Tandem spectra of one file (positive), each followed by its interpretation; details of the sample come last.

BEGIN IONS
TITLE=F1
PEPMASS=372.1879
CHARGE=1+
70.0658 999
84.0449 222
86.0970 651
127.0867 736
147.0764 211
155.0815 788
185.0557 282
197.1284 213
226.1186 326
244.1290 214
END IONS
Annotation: Ion C15H26N5O6+, likely [M+H]+ of C15H25N5O6; structure open. Likely class: Polypeptides. Confidence 0.95. Observed at 2.1 min. Energy setting: 35.
Fragment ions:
  244.1290 = C10H18N3O4+ (C5H8N2O2 lost)
  226.1186 = C10H16N3O3+ (C5H10N2O3 lost)
  197.1284 = C10H17N2O2+ (C5H9N3O4 lost)
  185.0557 = C7H9N2O4+ (C8H17N3O2 lost)
  155.0815 = C7H11N2O2+
  147.0764 = C5H11N2O3+
  127.0867 = C6H11N2O+
  86.0970 = C5H12N+
  84.0449 = C4H6NO+
  70.0658 = C4H8N+

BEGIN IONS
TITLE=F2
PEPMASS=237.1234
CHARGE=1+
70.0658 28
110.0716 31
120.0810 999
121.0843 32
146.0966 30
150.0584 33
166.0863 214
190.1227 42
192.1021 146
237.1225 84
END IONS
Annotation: Ion C12H17N2O3+, likely [M+H]+ of C12H16N2O3; structure open. Likely class: Carboxylic acids and derivatives. Confidence 0.94. Observed at 2.2 min. Energy setting: 35.
Fragment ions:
  237.1225 = C12H17N2O3+ (precursor)
  192.1021 = C11H14NO2+ (CH3NO lost)
  166.0863 = C9H12NO2+ (C3H5NO lost)
  120.0810 = C8H10N+ (C4H7NO3 lost)
Candidates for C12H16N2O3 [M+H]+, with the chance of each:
  Ala-phe, CC(N)C(=O)NC(Cc1ccccc1)C(=O)O (29%)
  something else (71%)

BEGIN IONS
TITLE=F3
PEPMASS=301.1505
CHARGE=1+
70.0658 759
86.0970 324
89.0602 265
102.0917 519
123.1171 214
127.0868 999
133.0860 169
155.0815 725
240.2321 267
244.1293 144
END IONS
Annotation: Ion C12H21N4O5+, likely [M+H]+ of C12H20N4O5; structure open. Likely class: Polypeptides. Confidence 0.99. Observed at 2.2 min. Energy setting: 35.
Fragment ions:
  244.1293 = C10H18N3O4+ (C2H3NO lost)
  155.0815 = C7H11N2O2+ (C5H10N2O3 lost)
  133.0860 = C6H13O3+ (C6H8N4O2 lost)
  127.0868 = C6H11N2O+ (C6H10N2O4 lost)
  123.1171 = C9H15+ (C3H6N4O5 lost)
  102.0917 = C5H12NO+ (C7H9N3O4 lost)
  89.0602 = C4H9O2+
  86.0970 = C5H12N+
  70.0658 = C4H8N+

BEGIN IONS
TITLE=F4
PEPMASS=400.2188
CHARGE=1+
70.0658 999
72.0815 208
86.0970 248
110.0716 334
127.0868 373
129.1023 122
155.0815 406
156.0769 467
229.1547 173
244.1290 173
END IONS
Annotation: Ion C17H30N5O6+, likely [M+H]+ of C17H29N5O6; structure open. Likely class: Polypeptides. Confidence 0.94. Observed at 2.2 min. Energy setting: 35.
Fragment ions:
  244.1290 = C10H18N3O4+ (C7H12N2O2 lost)
  229.1547 = C11H21N2O3+ (C6H9N3O3 lost)
  156.0769 = C6H10N3O2+
  155.0815 = C7H11N2O2+
  129.1023 = C6H13N2O+
  127.0868 = C6H11N2O+
  110.0716 = C5H8N3+
  86.0970 = C5H12N+
  72.0815 = C4H10N+
  70.0658 = C4H8N+

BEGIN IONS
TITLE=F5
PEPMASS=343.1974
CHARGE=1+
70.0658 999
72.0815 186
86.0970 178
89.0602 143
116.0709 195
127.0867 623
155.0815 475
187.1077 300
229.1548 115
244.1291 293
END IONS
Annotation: Ion C15H27N4O5+, likely [M+H]+ of C15H26N4O5; structure open. Likely class: Polypeptides. Confidence 0.91. Observed at 2.2 min. Energy setting: 35.
Fragment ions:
  244.1291 = C10H18N3O4+ (C5H9NO lost)
  229.1548 = C11H21N2O3+ (C4H6N2O2 lost)
  187.1077 = C8H15N2O3+ (C7H12N2O2 lost)
  155.0815 = C7H11N2O2+ (C8H16N2O3 lost)
  127.0867 = C6H11N2O+
  116.0709 = C5H10NO2+
  89.0602 = C4H9O2+
  86.0970 = C5H12N+
  72.0815 = C4H10N+
  70.0658 = C4H8N+
Candidates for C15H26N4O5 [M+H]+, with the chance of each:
  CC(NC(=O)C1CCCN1C(=O)CNC(=O)C(N)C(C)C)C(=O)O (in silico) (23%)
  something else (77%)

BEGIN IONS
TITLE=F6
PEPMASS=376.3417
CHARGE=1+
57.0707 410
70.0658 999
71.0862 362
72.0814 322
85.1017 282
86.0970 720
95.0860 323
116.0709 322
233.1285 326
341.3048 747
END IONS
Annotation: Ion formula C21H46NO4+; adduct and structure open. Confidence 1.00. Observed at 2.2 min. Energy setting: 35.
Fragment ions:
  341.3048 = C21H41O3+ (H2O + NH3 lost)
  95.0860 = C7H11+
  85.1017 = C6H13+
  71.0862 = C5H11+
  57.0707 = C4H9+

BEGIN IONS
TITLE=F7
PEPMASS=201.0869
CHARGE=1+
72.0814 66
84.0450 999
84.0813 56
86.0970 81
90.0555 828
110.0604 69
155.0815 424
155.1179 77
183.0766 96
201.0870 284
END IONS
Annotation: Level 3: related to the [M+H]+ ion of Pyroglutamylvaline, CC(C)C(NC(=O)C1CCC(=O)N1)C(=O)O, with -C2H4 (-28.0313 Da). Formula C8H12N2O4, [M+H]+. The formula is firmer than the structure. Observed at 2.2 min. Energy setting: 35.
Fragment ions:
  201.0870 = C8H13N2O4+ (precursor)
  183.0766 = C8H11N2O3+ (H2O lost)
  155.0815 = C7H11N2O2+ (CH2O2 lost)
  110.0604 = C6H8NO+ (C2H5NO3 lost)
  90.0555 = C3H8NO2+ (C5H5NO2 lost)
  86.0970 = C5H12N+ (C3HNO4 lost)
  84.0450 = C4H6NO+ (C4H7NO3 lost)
  72.0814 = C4H10N+ (C4H3NO4 lost)

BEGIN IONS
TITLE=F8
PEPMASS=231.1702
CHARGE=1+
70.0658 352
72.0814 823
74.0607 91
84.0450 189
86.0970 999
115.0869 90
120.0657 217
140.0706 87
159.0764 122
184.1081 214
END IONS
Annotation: Ion C11H23N2O3+, likely [M+H]+ of C11H22N2O3; structure open. Likely class: Carboxylic acids and derivatives. Confidence 0.79. Observed at 2.3 min. Energy setting: 35.
Fragment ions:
  159.0764 = C6H11N2O3+ (C5H12 lost)
  120.0657 = C4H10NO3+ (C7H13N lost)
  115.0869 = C5H11N2O+ (C6H12O2 lost)
  86.0970 = C5H12N+ (C6H11NO3 lost)
  84.0450 = C4H6NO+ (C7H17NO2 lost)
  74.0607 = C3H8NO+ (C8H15NO2 lost)
  72.0814 = C4H10N+ (C7H13NO3 lost)
  70.0658 = C4H8N+ (C7H15NO3 lost)

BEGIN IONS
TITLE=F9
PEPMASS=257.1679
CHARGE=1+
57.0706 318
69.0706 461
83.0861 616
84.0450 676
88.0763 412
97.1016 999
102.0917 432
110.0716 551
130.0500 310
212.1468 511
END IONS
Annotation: Formula C13H24N2OS ([M+H]+), rings plus double bonds: 3. No structure assigned. Observed at 2.3 min. Energy setting: 35.
Fragment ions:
  212.1468 = C12H22NS+ (CH3NO lost)
  102.0917 = C5H12NO+ (C8H13NS lost)
  97.1016 = C7H13+ (C6H12N2OS lost)
  88.0763 = C4H10NO+ (C9H15NS lost)
  84.0450 = C4H6NO+ (C9H19NS lost)
  83.0861 = C6H11+ (C7H14N2OS lost)
  69.0706 = C5H9+ (C8H16N2OS lost)
  57.0706 = C4H9+

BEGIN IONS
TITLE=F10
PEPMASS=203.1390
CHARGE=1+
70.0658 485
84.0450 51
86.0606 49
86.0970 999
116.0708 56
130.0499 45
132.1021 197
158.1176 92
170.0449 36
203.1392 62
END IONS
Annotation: Ion C9H19N2O3+, likely [M+H]+ of C9H18N2O3; structure open. Likely class: Carboxylic acids and derivatives. Confidence 0.90. Observed at 2.3 min. Energy setting: 35.
Fragment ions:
  203.1392 = C9H19N2O3+ (precursor)
  158.1176 = C8H16NO2+ (CH3NO lost)
  132.1021 = C6H14NO2+ (C3H5NO lost)
  130.0499 = C5H8NO3+ (C4H11N lost)
  116.0708 = C5H10NO2+ (C4H9NO lost)
  86.0970 = C5H12N+ (C4H7NO3 lost)
  86.0606 = C4H8NO+ (C5H11NO2 lost)
  84.0450 = C4H6NO+ (C5H13NO2 lost)
  70.0658 = C4H8N+ (C5H11NO3 lost)

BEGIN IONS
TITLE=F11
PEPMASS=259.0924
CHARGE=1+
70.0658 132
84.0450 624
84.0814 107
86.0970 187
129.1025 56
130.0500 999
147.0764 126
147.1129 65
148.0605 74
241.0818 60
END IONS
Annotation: Ion formula C10H15N2O6+; adduct and structure open. Likely class: Carboxylic acids and derivatives. Confidence 1.00. Observed at 2.3 min. Energy setting: 35.
Fragment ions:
  241.0818 = C10H13N2O5+ (H2O lost)
  148.0605 = C5H10NO4+ (C5H5NO2 lost)
  147.0764 = C5H11N2O3+ (C5H4O3 lost)
  130.0500 = C5H8NO3+ (C5H7NO3 lost)
  129.1025 = C6H13N2O+ (C4H2O5 lost)
  86.0970 = C5H12N+ (C5H3NO6 lost)
  84.0814 = C5H10N+ (C5H5NO6 lost)
  84.0450 = C4H6NO+ (C6H9NO5 lost)
  70.0658 = C4H8N+ (C6H7NO6 lost)

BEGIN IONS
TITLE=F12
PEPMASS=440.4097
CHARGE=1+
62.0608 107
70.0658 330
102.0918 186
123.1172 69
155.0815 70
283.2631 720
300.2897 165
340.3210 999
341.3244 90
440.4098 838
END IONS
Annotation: Ion C27H54NO3+, likely [M+H]+ of C27H53NO3; structure open. Confidence 0.94. Observed at 2.3 min. Energy setting: 35.
Fragment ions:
  440.4098 = C27H54NO3+ (precursor)
  340.3210 = C21H42NO2+ (C6H12O lost)
  300.2897 = C18H38NO2+ (C9H16O lost)
  283.2631 = C18H35O2+ (C9H19NO lost)
  123.1172 = C9H15+
  102.0918 = C5H12NO+
  70.0658 = C4H8N+
  62.0608 = C2H8NO+
Candidates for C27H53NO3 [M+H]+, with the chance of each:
  CCCCCCCCCCCCCCCC(=O)OCCN1C(C)(C)CC(O)CC1(C)C (in silico) (20%)
  something else (80%)

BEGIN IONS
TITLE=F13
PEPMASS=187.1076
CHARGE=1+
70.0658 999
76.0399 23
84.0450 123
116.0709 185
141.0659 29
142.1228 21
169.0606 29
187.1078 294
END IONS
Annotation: Ion formula C8H15N2O3+; adduct and structure open. Likely class: Carboxylic acids and derivatives. Confidence 1.00. Observed at 2.3 min. Energy setting: 35.
Fragment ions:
  187.1078 = C8H15N2O3+ (precursor)
  116.0709 = C5H10NO2+ (C3H5NO lost)
  84.0450 = C4H6NO+ (C4H9NO2 lost)
  70.0658 = C4H8N+ (C4H7NO3 lost)

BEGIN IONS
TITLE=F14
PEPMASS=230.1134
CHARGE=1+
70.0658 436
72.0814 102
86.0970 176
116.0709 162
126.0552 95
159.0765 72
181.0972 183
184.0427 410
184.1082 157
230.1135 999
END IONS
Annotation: Ion C9H16N3O4+, likely [M+H]+ of C9H15N3O4; structure open. Confidence 0.93. Observed at 2.4 min. Energy setting: 35.
Fragment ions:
  230.1135 = C9H16N3O4+ (precursor)
  184.1082 = C8H14N3O2+ (CH2O2 lost)
  159.0765 = C6H11N2O3+ (C3H5NO lost)
  126.0552 = C6H8NO2+ (C3H8N2O2 lost)
  116.0709 = C5H10NO2+ (C4H6N2O2 lost)
  86.0970 = C5H12N+ (C4H4N2O4 lost)
  72.0814 = C4H10N+ (C5H6N2O4 lost)
  70.0658 = C4H8N+ (C5H8N2O4 lost)

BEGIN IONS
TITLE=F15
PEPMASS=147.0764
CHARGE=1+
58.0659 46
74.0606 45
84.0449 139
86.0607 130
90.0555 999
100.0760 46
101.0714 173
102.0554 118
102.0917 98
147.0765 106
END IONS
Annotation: Ion formula C5H11N2O3+; adduct and structure open. Likely class: Carboxylic acids and derivatives. Confidence 1.00. Observed at 2.4 min. Energy setting: 35.
Fragment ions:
  147.0765 = C5H11N2O3+ (precursor)
  102.0554 = C4H8NO2+ (CH3NO lost)
  101.0714 = C4H9N2O+ (CH2O2 lost)
  90.0555 = C3H8NO2+ (C2H3NO lost)
  86.0607 = C4H8NO+ (CH3NO2 lost)
  84.0449 = C4H6NO+ (CH5NO2 lost)
  74.0606 = C3H8NO+ (C2H3NO2 lost)
  58.0659 = C3H8N+ (C2H3NO3 lost)

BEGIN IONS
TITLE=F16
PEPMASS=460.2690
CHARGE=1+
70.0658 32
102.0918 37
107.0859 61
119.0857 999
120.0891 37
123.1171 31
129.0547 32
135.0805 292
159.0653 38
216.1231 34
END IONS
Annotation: Precursor ion composition C26H38NO6+; no structure assigned. Observed at 2.4 min. Energy setting: 35.
Fragment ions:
  135.0805 = C9H11O+
  119.0857 = C9H11+
  107.0859 = C8H11+

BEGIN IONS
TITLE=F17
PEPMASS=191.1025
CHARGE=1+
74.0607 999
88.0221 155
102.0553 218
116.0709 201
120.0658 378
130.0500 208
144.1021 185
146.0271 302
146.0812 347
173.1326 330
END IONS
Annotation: Ion C7H15N2O4+, likely [M+H]+ of C7H14N2O4; structure open. Confidence 0.95. Observed at 2.4 min. Energy setting: 35.
Fragment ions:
  146.0812 = C6H12NO3+ (CH3NO lost)
  130.0500 = C5H8NO3+ (C2H7NO lost)
  120.0658 = C4H10NO3+ (C3H5NO lost)
  116.0709 = C5H10NO2+ (C2H5NO2 lost)
  102.0553 = C4H8NO2+ (C3H7NO2 lost)
  74.0607 = C3H8NO+ (C4H7NO3 lost)
Candidates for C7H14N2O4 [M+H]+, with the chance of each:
  alanyl-threonine, CC(N)C(=O)NC(C(=O)O)C(C)O (19%)
  H-thr-ala-oh, CC(NC(=O)C(N)C(C)O)C(=O)O (5%)
  something else (76%)

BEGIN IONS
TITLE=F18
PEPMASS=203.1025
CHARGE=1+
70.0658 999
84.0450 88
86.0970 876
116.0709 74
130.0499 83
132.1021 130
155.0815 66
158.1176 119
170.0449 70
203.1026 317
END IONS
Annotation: Ion C8H15N2O4+, likely [M+H]+ of C8H14N2O4; structure open. Likely class: Carboxylic acids and derivatives. Confidence 0.95. Observed at 2.4 min. Energy setting: 35.
Fragment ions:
  203.1026 = C8H15N2O4+ (precursor)
  155.0815 = C7H11N2O2+ (CH4O2 lost)
  132.1021 = C6H14NO2+ (C2HNO2 lost)
  130.0499 = C5H8NO3+ (C3H7NO lost)
  116.0709 = C5H10NO2+ (C3H5NO2 lost)
  86.0970 = C5H12N+ (C3H3NO4 lost)
  84.0450 = C4H6NO+ (C4H9NO3 lost)
  70.0658 = C4H8N+ (C4H7NO4 lost)

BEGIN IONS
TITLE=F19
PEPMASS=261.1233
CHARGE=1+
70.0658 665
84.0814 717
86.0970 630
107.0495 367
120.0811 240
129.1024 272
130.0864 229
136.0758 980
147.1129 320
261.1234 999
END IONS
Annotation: Ion formula C14H17N2O3+; adduct and structure open. Likely class: Carboxylic acids and derivatives. Confidence 1.00. Observed at 2.4 min. Energy setting: 35.
Fragment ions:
  261.1234 = C14H17N2O3+ (precursor)
  136.0758 = C8H10NO+ (C6H7NO2 lost)
  130.0864 = C6H12NO2+ (C8H5NO lost)
  129.1024 = C6H13N2O+ (C8H4O2 lost)
  120.0811 = C8H10N+ (C6H7NO3 lost)
  107.0495 = C7H7O+ (C7H10N2O2 lost)
  86.0970 = C5H12N+ (C9H5NO3 lost)
  84.0814 = C5H10N+ (C9H7NO3 lost)
  70.0658 = C4H8N+ (C10H9NO3 lost)

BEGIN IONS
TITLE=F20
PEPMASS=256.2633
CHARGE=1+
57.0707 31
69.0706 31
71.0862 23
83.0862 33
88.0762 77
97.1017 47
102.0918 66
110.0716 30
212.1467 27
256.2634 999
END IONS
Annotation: Ion formula C16H34NO+; adduct and structure open. Confidence 1.00. Observed at 2.5 min. Energy setting: 35.
Fragment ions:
  256.2634 = C16H34NO+ (precursor)
  102.0918 = C5H12NO+ (C11H22 lost)
  97.1017 = C7H13+ (C9H21NO lost)
  88.0762 = C4H10NO+ (C12H24 lost)
  83.0862 = C6H11+ (C10H23NO lost)
  71.0862 = C5H11+ (C11H23NO lost)
  69.0706 = C5H9+ (C11H25NO lost)
  57.0707 = C4H9+ (C12H25NO lost)

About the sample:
Sample origin: Bacteroides thetaiotaomicron
Mass spectrometer: Thermo Q-Exactive HF
Material: microbial cells
Method: HILIC-HRMS
Time: 24 h
Treatment: 13C-labelled inulin tracer
Strain: ATCC 29148
This injection: sample source: Bacteroides thetaiotaomicron cells
Title: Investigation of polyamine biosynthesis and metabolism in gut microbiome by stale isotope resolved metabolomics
